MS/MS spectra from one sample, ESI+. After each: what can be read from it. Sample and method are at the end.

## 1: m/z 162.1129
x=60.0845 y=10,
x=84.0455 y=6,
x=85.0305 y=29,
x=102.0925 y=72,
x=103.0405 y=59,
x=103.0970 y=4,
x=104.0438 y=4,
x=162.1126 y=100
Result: Neutral formula C7H15NO3 ([M+H]+); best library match Carnitine, SMILES C[N+](C)(C)CC(O)CC(=O)[O-]. It comes off at 0.3 min.
Fragment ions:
162.1126: C7H16NO3+ (precursor)
102.0925: C5H12NO+

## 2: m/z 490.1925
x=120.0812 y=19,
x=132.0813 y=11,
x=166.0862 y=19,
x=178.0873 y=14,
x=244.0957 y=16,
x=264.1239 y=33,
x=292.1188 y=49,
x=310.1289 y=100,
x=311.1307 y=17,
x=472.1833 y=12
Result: Composition C21H32NO12+; not identified further. Likely class: Carboxylic acids and derivatives. It comes off at 0.5 min.
Fragment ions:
472.1833: C21H30NO11+
310.1289: C15H20NO6+
292.1188: C15H18NO5+
264.1239: C14H18NO4+
244.0957: C11H16O6+•
178.0873: C10H12NO2+
166.0862: C9H12NO2+
132.0813: C9H10N+
120.0812: C8H10N+

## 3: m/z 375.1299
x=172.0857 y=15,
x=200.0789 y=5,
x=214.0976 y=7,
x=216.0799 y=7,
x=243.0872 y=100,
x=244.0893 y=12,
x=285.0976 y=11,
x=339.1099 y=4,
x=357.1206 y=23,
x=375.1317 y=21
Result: Likely formula C17H18N4O6 ([M+H]+, ion C17H19N4O6+). It comes off at 2.9 min.
Structure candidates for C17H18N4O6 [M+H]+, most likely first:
27% Cc1cc2nc3c(=O)[nH]c(=O)nc-3n(CC(O)C(O)C(=O)CO)c2cc1C
6% Cc1cc2nc3c(=O)[nH]c(=O)nc-3n(CC3OC(O)C(O)C3O)c2cc1C
67% other
Fragment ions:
375.1317: C17H19N4O6+ (precursor)
357.1206: C17H17N4O5+
339.1099: C17H15N4O4+
285.0976: C14H13N4O3+
214.0976: C12H12N3O+

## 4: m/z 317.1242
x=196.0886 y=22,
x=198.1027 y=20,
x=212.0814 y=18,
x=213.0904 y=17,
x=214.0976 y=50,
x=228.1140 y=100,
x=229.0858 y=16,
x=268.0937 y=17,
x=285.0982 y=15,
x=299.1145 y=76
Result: Likely formula C15H16N4O4 ([M+H]+, ion C15H17N4O4+). It comes off at 3.3 min.
Fragment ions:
299.1145: C15H15N4O3+
285.0982: C14H13N4O3+
228.1140: C13H14N3O+
214.0976: C12H12N3O+
213.0904: C12H11N3O+•
212.0814: C12H10N3O+
198.1027: C12H12N3+

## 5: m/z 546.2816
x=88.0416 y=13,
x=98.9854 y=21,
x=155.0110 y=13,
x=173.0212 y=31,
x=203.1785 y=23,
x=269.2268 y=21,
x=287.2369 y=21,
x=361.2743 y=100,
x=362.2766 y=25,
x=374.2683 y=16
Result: Composition C26H45NO9P+; not identified further. Likely class: Glycerophospholipids. It comes off at 6.2 min.
Fragment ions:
361.2743: C23H37O3+
287.2369: C20H31O+
269.2268: C20H29+
173.0212: C3H10O6P+
155.0110: C3H8O5P+
98.9854: H4O4P+

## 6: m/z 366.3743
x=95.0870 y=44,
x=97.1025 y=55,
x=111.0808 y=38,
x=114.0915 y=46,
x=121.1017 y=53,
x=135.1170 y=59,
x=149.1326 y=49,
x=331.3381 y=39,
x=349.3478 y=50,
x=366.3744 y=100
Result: Likely formula C24H47NO ([M+H]+, ion C24H48NO+). It comes off at 9.8 min.
Fragment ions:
366.3744: C24H48NO+ (precursor)
349.3478: C24H45O+
331.3381: C24H43+
149.1326: C11H17+
135.1170: C10H15+
121.1017: C9H13+
114.0915: C6H12NO+
111.0808: C7H11O+
97.1025: C7H13+

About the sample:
Source: Mus musculus
MS platform: impact
Study design: Untargeted LC-MS/MS metabolomics of a large set of mouse-derived samples arranged in 96-well plates, with solvent blanks, 50% methanol controls and standard mix QCs.
Sample: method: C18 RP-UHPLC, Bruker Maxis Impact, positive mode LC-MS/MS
